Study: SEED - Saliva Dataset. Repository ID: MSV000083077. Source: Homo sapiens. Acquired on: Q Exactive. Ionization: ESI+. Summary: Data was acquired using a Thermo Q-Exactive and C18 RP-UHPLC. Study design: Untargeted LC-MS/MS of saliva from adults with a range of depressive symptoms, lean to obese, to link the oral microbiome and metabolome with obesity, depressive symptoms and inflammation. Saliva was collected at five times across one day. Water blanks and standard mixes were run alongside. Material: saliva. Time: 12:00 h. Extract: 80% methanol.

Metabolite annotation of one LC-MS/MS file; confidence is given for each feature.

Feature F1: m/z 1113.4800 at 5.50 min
1079.8167(4) / 680.8696(4) / 532.7031(4)
485.8731(4) / 380.3790(3) / 222.7848(3)
199.0967(4) C10H15O4+ / 191.0914(4) / 173.0811(14) C8H13O4+
159.0649(8) C7H11O4+ / 156.0751(4) / 155.0705(100) C8H11O3+
153.1453(3) / 141.0547(17) C7H9O3+ / 127.0752(4) C7H11O2+
125.0597(4) C7H9O2+ / 114.9577(3) / 113.0599(5) C6H9O2+
111.0443(7) C6H7O2+ / 109.0286(7) C6H5O2+ / 99.0441(19) C5H7O2+
97.0284(4) / 95.0492(7) C6H7O+ / 85.0287(4)
81.0338(13) C5H5O+
Interpretation: The ion is C46H81O30+. This ion alone may not settle the call. Estimated probability 0.92.

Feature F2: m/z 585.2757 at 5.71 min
201.0311(4) / 191.0909(4) C8H15O5+ / 173.0813(5) C8H13O4+
155.0705(100) C8H11O3+ / 141.0551(4) C7H9O3+ / 127.0758(9) C7H11O2+
125.0599(5) C7H9O2+ / 122.0245(4) / 111.0444(6) C6H7O2+
99.0442(21) C5H7O2+ / 95.0493(19) C6H7O+ / 81.0337(5) C5H5O+
75.0446(4) C3H7O2+ / 74.9443(4)
Interpretation: Best ion formula, uncertain: C25H45O15+. Estimated probability 0.77.

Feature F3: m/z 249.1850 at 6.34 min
249.1852(100) precursor / 194.1261(6) / 193.1226(74) C12H17O2+ loss of C4H8
137.0600(12) C8H9O2+ loss of C8H16 / 99.0441(2) / 87.0441(2)
81.0338(2) / 59.0497(2) / 57.0704(19) C4H9+ loss of C12H16O2
Interpretation: The ion is C16H25O2+. Estimated probability 1.00.

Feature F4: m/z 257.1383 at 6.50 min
257.1383(38) precursor / 196.1422(4) / 185.0811(27) C9H13O4+ loss of C4H8O
167.0705(8) C9H11O3+ loss of C4H10O2 / 141.0549(100) C7H9O3+ loss of C6H12O2 / 139.0755(5) C8H11O2+ loss of C5H10O3
139.0392(27) C7H7O3+ loss of C6H14O2 / 125.0606(5) C7H9O2+ loss of C6H12O3 / 109.0288(29) C6H5O2+ loss of C7H16O3
97.0648(5) C6H9O+ loss of C7H12O4 / 81.0338(20) C5H5O+ loss of C8H16O4 / 73.0651(19) C4H9O+ loss of C9H12O4
59.0497(51) C3H7O+ loss of C10H14O4
Interpretation: Ion C13H21O5+; neutral C13H20O5, RDBE 4; structure open.

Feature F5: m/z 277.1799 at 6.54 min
277.1803(75) precursor / 235.1696(100) C15H23O2+ loss of C2H2O / 221.1528(5)
179.1067(19) C11H15O2+ loss of C6H10O / 163.1486(7) C12H19+ loss of C5H6O3 / 161.1325(10) C12H17+ loss of C5H8O3
161.0962(4) C11H13O+ loss of C6H12O2 / 159.1178(4) C12H15+ loss of C5H10O3 / 149.1328(19) C11H17+ loss of C6H8O3
147.1171(6) C11H15+ loss of C6H10O3 / 135.1168(20) C10H15+ loss of C7H10O3 / 133.1011(8) C10H13+ loss of C7H12O3
121.1015(9) C9H13+ loss of C8H12O3 / 119.8963(4) / 119.0858(6) C9H11+ loss of C8H14O3
109.1018(7) C8H13+ loss of C9H12O3 / 107.0855(34) C8H11+ loss of C9H14O3 / 105.0700(23) C8H9+ loss of C9H16O3
105.0468(4) / 95.0856(19) C7H11+ loss of C10H14O3 / 93.0700(70) C7H9+ loss of C10H16O3
83.0858(9) C6H11+ loss of C11H14O3 / 81.0702(27) C6H9+ loss of C11H16O3 / 79.0545(25) C6H7+ loss of C11H18O3
71.0861(4) C5H11+ / 69.0702(8) C5H9+ / 67.0547(8) C5H7+
Interpretation: The ion is C17H25O3+. Estimated probability 0.99.

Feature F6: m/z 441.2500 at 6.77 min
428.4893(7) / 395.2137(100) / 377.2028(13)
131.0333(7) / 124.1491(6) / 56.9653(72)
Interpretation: Not annotated.

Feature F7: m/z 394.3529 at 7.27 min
377.3281(19) C21H45O5+ loss of NH3 / 281.7278(5) / 268.9473(4)
195.1228(57) C8H19O5+ loss of C13H29N / 177.1119(14) / 151.0970(8) C6H15O4+
133.0857(41) / 107.0701(4) / 89.0599(100)
85.1013(28) C6H13+ / 71.0860(32) C5H11+ / 57.0704(40) C4H9+
Interpretation: C21H48NO5+; most likely C21H44O5 as [M+NH4]+. No structure assigned. Class: Organooxygen compounds. Estimated probability 0.99.
Ranked candidates for C21H44O5 [M+NH4]+: 2-[2-[2-(2-tridecoxyethoxy)ethoxy]ethoxy]ethanol, CCCCCCCCCCCCCOCCOCCOCCOCCO (30%); 2-[2-[2-[2-(11-methyldodecoxy)ethoxy]ethoxy]ethoxy]ethanol, CC(C)CCCCCCCCCCOCCOCCOCCOCCO (5%); not listed (65%)

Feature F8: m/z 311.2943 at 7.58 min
294.2855(18) / 227.1052(15) / 201.0206(16)
151.1486(56) C11H19+ loss of C9H20O2 / 123.1171(22) C9H15+ loss of C11H24O2 / 111.1168(23) C8H15+
109.1013(71) C8H13+ / 95.0856(53) C7H11+ / 83.0859(30) C6H11+
69.0703(100) C5H9+ / 57.0703(24) C4H9+
Interpretation: The ion is C20H39O2+. Estimated probability 1.00.

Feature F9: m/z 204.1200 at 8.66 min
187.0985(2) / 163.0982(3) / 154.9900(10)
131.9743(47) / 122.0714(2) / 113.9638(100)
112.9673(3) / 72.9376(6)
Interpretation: Not annotated.

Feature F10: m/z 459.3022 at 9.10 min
403.2397(12) C24H36O3P+ loss of C4H8 / 348.1818(10) / 347.1775(100) C20H28O3P+ loss of C8H16
292.1187(5) / 291.1146(65) C16H20O3P+ loss of C12H24 / 251.8524(2)
235.0522(65) C12H12O3P+ / 57.0705(22) C4H9+
Interpretation: C28H44O3P+; most likely C28H43O3P as [M+H]+. No structure assigned. Class: Benzene and substituted derivatives. Estimated probability 0.91.
Ranked candidates for C28H43O3P [M+H]+: bis(2,4-ditert-butylphenyl) hydrogen phosphite, CC(C)(C)c1ccc(OP(O)Oc2ccc(C(C)(C)C)cc2C(C)(C)C)c(C(C)(C)C)c1 (49%); bis(3,5-ditert-butylphenyl) hydrogen phosphite, CC(C)(C)c1cc(OP(O)Oc2cc(C(C)(C)C)cc(C(C)(C)C)c2)cc(C(C)(C)C)c1 (3%); bis(3,4-ditert-butylphenyl) hydrogen phosphite, CC(C)(C)c1ccc(OP(O)Oc2ccc(C(C)(C)C)c(C(C)(C)C)c2)cc1C(C)(C)C (3%); not listed (45%)

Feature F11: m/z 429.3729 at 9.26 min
429.3733(100) precursor / 411.3607(10) / 360.0271(2)
359.0287(8) / 175.1122(4) C12H15O+ / 167.0559(3)
159.1165(4) C12H15+ / 147.1169(3) C11H15+ / 145.1009(3) C11H13+
137.1323(2) C10H17+ / 135.1170(2) C10H15+ / 123.1171(3) C9H15+
121.1011(3) C9H13+ / 109.1014(4) C8H13+ / 107.0853(4) C8H11+
97.1014(4) C7H13+ / 95.0857(10) C7H11+ / 93.0702(3) C7H9+
91.0577(3) / 83.0856(3) C6H11+ / 81.0701(14) C6H9+
71.0862(2) C5H11+ / 57.0704(2) C4H9+ / 55.0549(2) C4H7+
Interpretation: C29H49O2+; most likely C29H48O2 as [M+H]+. No structure assigned. Estimated probability 0.90.
Ranked candidates for C29H48O2 [M+H]+: CCC(CCC(C)C1CCC2C3C(=O)C=C4CC(O)CCC4(C)C3CCC12C)C(C)C (46%); Stigmastane-3,6-dione, CCC(CCC(C)C1CCC2C3CC(=O)C4CC(=O)CCC4(C)C3CCC12C)C(C)C (8%); CCC(CCC(C)C1CCC2C3C(C=O)=C4CC(O)CCC4(C)C3CCC12C)C(C)C (4%); CCC(CCC(C)C1CCC2C3C(=O)C(=O)C4CCCCC4(C)C3CCC12C)C(C)C (3%); not listed (39%)

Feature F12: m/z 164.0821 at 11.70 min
164.0821(100) precursor / 155.0819(1) / 148.0863(1)
147.0666(3) / 147.0558(2) C8H7N2O+ loss of NH3 / 146.0711(1) C8H8N3+ loss of H2O
146.0603(1) / 141.0776(1) / 141.0665(1)
137.0712(4) C7H9N2O+ loss of HCN / 136.0869(3) C7H10N3+ loss of CO / 136.0763(1)
135.0917(1) / 131.9746(1) / 124.0870(5)
124.0762(1) C7H10NO+ loss of CN2 / 124.0637(1) / 124.0398(1)
123.0917(3) / 123.0667(7) / 123.0554(10) C6H7N2O+ loss of C2H3N
122.0713(4) C6H8N3+ loss of C2H2O / 122.0611(1) C7H8NO+ loss of CH2N2 / 121.0764(2) C7H9N2+ loss of HNCO
113.9640(3) / 100.0394(6) / 96.0448(1) C5H6NO+ loss of C3H4N2
95.0607(1) C5H7N2+ loss of C3H3NO / 94.0652(1) C6H8N+ loss of C2H2N2O / 83.0607(5) C4H7N2+ loss of C4H3NO
82.0654(7) C5H8N+ loss of C3H2N2O / 82.0290(10) C4H4NO+ loss of C4H6N2 / 81.0452(1) C4H5N2+ loss of C4H5NO
72.9373(1) / 72.0448(1) C3H6NO+ loss of C5H4N2 / 54.0344(2) C3H4N+ loss of C5H6N2O
Interpretation: The ion is C8H10N3O+. Estimated probability 0.95.

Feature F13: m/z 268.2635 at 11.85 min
268.2636(100) precursor / 227.2575(3) / 226.2533(47) C15H32N+ loss of C2H2O
220.8838(2) / 209.2275(1) / 172.9783(2)
139.1482(5) C10H19+ loss of C7H15NO / 125.1324(7) C9H17+ loss of C8H17NO / 111.1170(14) C8H15+ loss of C9H19NO
100.1119(2) / 97.1014(22) C7H13+ loss of C10H21NO / 85.1015(11) C6H13+ loss of C11H21NO
83.0858(32) C6H11+ loss of C11H23NO / 71.0859(12) C5H11+ loss of C12H23NO / 70.0738(1)
69.0703(34) C5H9+ loss of C12H25NO / 60.0449(19) C2H6NO+ / 58.0657(1)
57.0705(20) C4H9+ / 55.0548(9) C4H7+
Interpretation: Best ion formula, uncertain: C17H34NO+. Estimated probability 0.88.
